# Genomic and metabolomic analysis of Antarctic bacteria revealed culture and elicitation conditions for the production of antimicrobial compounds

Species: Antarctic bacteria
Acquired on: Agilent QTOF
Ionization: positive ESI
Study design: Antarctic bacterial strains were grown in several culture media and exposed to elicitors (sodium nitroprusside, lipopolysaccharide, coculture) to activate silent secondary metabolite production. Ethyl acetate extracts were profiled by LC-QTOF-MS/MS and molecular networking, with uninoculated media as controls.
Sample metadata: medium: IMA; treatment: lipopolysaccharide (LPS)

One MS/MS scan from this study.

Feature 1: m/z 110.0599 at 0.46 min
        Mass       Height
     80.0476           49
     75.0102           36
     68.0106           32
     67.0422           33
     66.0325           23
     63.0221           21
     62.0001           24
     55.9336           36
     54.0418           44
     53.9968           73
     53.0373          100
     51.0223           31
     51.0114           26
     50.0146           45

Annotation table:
1 (110.0599): C6H8NO+; most likely C6H7NO as [M+H]+. No structure assigned.
Chance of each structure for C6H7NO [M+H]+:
  6-Methyl-3-hydroxypyridine, Cc1ccc(O)cn1 9%
  6-methyl-2H-pyridin-5-one, CC1=NCC=CC1=O 4%
  not listed 87%
